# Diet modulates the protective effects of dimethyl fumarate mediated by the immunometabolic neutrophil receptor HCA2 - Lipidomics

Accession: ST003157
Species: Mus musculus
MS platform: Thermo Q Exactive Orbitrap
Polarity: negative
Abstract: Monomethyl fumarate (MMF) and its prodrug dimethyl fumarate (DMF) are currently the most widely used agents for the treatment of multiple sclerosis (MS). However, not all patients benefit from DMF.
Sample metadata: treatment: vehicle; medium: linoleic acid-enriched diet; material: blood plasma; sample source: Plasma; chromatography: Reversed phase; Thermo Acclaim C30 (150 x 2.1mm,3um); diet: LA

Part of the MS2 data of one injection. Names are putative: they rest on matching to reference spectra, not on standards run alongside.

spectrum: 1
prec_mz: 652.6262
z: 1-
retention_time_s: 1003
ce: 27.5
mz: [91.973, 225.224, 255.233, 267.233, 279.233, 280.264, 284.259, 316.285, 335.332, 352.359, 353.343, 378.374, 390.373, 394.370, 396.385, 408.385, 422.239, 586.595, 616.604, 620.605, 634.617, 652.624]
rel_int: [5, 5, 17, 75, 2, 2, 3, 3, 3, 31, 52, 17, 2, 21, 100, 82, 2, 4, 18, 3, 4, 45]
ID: Composition C41H82NO4-; not identified further. Class: Sphingolipids. Confidence 0.98.
Annotated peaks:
225.224 = C15H29O-
255.233 = C16H31O2-
267.233 = C17H31O2-
352.359 = C23H46NO-
353.343 = C23H45O2-
378.374 = C25H48NO-
394.370 = C25H48NO2-
396.385 = C25H50NO2-
408.385 = C26H50NO2-
586.595 = C40H76NO- (loss of CH6O3)
616.604 = C41H78NO2- (loss of 2 H2O)
634.617 = C41H80NO3- (loss of H2O)
652.624 = precursor

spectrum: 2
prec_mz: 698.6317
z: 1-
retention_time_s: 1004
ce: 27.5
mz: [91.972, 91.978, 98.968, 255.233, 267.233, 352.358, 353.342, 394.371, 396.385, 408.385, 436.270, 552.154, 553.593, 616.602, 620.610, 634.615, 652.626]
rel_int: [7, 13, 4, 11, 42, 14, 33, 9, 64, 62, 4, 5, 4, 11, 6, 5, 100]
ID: Composition C42H84NO6-; not identified further. Class: Sphingolipids. Confidence 1.00.
Annotated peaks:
255.233 = C16H31O2-
267.233 = C17H31O2-
352.358 = C23H46NO-
353.342 = C23H45O2-
394.371 = C25H48NO2-
396.385 = C25H50NO2-
408.385 = C26H50NO2-
616.602 = C41H78NO2- (loss of CH6O4)
634.615 = C41H80NO3- (loss of CH2O2 + H2O)
652.626 = C41H82NO4- (loss of CH2O2)

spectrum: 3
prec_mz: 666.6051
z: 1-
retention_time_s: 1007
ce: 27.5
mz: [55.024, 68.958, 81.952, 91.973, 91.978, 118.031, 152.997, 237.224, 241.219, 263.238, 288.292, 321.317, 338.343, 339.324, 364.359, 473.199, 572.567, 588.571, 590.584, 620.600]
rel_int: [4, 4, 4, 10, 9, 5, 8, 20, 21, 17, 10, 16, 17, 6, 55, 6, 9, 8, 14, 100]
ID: Composition C41H80NO5-; not identified further. Confidence 1.00.
Annotated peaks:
118.031 = C7H4NO-
237.224 = C16H29O-
241.219 = C15H29O2-
263.238 = C18H31O-
288.292 = C17H38NO2-
321.317 = C22H41O-
338.343 = C22H44NO-
364.359 = C24H46NO-
572.567 = C35H74NO4- (loss of C6H6O)
588.571 = C39H74NO2- (loss of C2H6O3)
620.600 = C40H78NO3- (loss of CH2O2)

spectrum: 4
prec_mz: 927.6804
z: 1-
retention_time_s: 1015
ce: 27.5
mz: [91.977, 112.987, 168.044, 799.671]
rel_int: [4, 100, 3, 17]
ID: Composition C49H97N2NaO10P-; not identified further. Another ion of the same compound would help confirm this. Confidence 0.95.

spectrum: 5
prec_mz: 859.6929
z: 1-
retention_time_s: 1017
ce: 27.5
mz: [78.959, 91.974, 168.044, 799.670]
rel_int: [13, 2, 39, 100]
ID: SM 42:1;O2, C47H95N2O6P, [M+HCOO]-; sphingomyelin by its class-specific fragments. Only the total of carbons and double bonds is known.
Annotated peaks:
78.959 = O3P-
168.044 = C4H11NO4P-
799.670 = C46H92N2O6P- (loss of C2H4O2)

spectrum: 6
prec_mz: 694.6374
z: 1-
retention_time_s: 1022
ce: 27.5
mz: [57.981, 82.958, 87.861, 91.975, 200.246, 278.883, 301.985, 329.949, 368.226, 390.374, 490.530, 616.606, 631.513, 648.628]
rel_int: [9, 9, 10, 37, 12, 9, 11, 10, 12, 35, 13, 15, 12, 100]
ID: Composition C43H84NO5-; not identified further. Class: Sphingolipids. Confidence 0.93.
Annotated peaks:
390.374 = C26H48NO-
616.606 = C41H78NO2- (loss of C2H6O3)
648.628 = C42H82NO3- (loss of CH2O2)

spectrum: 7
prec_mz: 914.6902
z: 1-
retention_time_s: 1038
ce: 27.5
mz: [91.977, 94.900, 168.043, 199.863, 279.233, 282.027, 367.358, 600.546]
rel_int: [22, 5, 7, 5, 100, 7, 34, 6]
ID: Likely formula C50H96NO8P ([M+HCOO]-, ion C51H97NO10P-). Confidence 0.98.
Annotated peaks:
168.043 = C4H11NO4P-
279.233 = C18H31O2-
367.358 = C24H47O2-
600.546 = C36H75NO3P-

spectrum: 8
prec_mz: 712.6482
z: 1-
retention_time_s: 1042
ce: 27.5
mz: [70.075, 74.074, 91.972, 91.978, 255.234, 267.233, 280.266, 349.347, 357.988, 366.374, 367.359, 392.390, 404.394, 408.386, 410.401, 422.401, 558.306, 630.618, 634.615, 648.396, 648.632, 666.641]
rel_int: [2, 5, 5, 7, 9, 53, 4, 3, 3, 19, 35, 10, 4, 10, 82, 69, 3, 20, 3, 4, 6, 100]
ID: Composition C43H86NO6-; not identified further. Class: Sphingolipids. Confidence 1.00.
Annotated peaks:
255.234 = C16H31O2-
267.233 = C17H31O2-
366.374 = C24H48NO-
367.359 = C24H47O2-
392.390 = C26H50NO-
408.386 = C26H50NO2-
410.401 = C26H52NO2-
422.401 = C27H52NO2-
630.618 = C42H80NO2- (loss of CH6O4)
648.632 = C42H82NO3- (loss of CH2O2 + H2O)
666.641 = C42H84NO4- (loss of CH2O2)

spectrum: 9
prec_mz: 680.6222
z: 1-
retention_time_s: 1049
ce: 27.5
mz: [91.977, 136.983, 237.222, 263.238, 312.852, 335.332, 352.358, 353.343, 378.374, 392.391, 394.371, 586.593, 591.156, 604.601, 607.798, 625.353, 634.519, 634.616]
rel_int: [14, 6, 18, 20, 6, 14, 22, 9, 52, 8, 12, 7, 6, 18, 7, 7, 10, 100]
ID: Composition C42H82NO5-; not identified further. Confidence 1.00.
Annotated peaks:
237.222 = C16H29O-
263.238 = C18H31O-
335.332 = C23H43O-
352.358 = C23H46NO-
353.343 = C23H45O2-
378.374 = C25H48NO-
392.391 = C26H50NO-
394.371 = C25H48NO2-
586.593 = C40H76NO- (loss of C2H6O4)
604.601 = C40H78NO2- (loss of C2H4O3)
634.616 = C41H80NO3- (loss of CH2O2)

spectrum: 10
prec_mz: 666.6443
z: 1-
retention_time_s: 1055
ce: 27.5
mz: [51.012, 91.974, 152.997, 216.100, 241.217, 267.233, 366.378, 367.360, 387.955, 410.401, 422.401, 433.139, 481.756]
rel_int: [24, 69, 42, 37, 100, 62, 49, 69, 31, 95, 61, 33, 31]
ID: Likely formula C42H85NO4 ([M-H]-, ion C42H84NO4-). Class: Sphingolipids. Confidence 0.92.
Annotated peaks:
241.217 = C15H29O2-
267.233 = C17H31O2-
366.378 = C24H48NO-
367.360 = C24H47O2-
410.401 = C26H52NO2-
422.401 = C27H52NO2-

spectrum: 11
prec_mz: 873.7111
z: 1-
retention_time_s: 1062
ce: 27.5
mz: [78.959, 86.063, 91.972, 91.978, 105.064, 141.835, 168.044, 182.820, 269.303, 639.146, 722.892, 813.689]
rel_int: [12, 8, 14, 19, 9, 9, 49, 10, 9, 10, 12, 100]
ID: Fragments are those of a sphingomyelin. Mass fits SM 43:1;O2, C48H97N2O6P, as [M+HCOO]-.
Annotated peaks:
78.959 = O3P-
86.063 = C4H8NO-
168.044 = C4H11NO4P-
813.689 = C47H94N2O6P- (loss of C2H4O2)

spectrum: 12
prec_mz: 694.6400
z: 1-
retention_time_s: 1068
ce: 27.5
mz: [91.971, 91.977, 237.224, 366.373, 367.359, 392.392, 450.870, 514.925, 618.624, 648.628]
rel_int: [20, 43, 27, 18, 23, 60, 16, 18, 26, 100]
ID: Composition C43H84NO5-; not identified further. Confidence 1.00.
Annotated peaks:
237.224 = C16H29O-
366.373 = C24H48NO-
367.359 = C24H47O2-
392.392 = C26H50NO-
618.624 = C41H80NO2- (loss of C2H4O3)
648.628 = C42H82NO3- (loss of CH2O2)

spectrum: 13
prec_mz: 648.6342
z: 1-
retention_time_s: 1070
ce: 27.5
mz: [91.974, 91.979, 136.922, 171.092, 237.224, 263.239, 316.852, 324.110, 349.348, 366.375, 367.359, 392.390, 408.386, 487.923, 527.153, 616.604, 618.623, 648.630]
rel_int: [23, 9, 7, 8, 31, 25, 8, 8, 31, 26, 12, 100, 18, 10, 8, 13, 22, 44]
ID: Level 3: C42H83NO3 | [M-H]- | Cer 42:1;O2 or isomer. Possibly an in-source product of 12.
Annotated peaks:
237.224 = C16H29O-
263.239 = C18H31O-
349.348 = C24H45O-
366.375 = C24H48NO-
367.359 = C24H47O2-
392.390 = C26H50NO-
408.386 = C26H50NO2-
616.604 = C41H78NO2- (loss of CH4O)
648.630 = precursor

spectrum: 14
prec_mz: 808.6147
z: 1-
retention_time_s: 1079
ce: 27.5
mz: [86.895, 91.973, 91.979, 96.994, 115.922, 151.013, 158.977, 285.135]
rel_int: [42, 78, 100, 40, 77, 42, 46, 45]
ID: No confident match or formula.

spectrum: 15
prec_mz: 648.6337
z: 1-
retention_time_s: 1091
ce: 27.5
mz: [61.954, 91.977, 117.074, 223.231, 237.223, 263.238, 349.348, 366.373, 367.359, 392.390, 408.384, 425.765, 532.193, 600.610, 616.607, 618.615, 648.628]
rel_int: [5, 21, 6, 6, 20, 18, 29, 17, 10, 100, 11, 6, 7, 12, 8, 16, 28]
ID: C42H83NO3, [M-H]-: Cer 42:1;O2 or an isomer (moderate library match). Only the total of carbons and double bonds is known.
Annotated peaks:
237.223 = C16H29O-
263.238 = C18H31O-
349.348 = C24H45O-
366.373 = C24H48NO-
367.359 = C24H47O2-
392.390 = C26H50NO-
408.384 = C26H50NO2-
648.628 = precursor
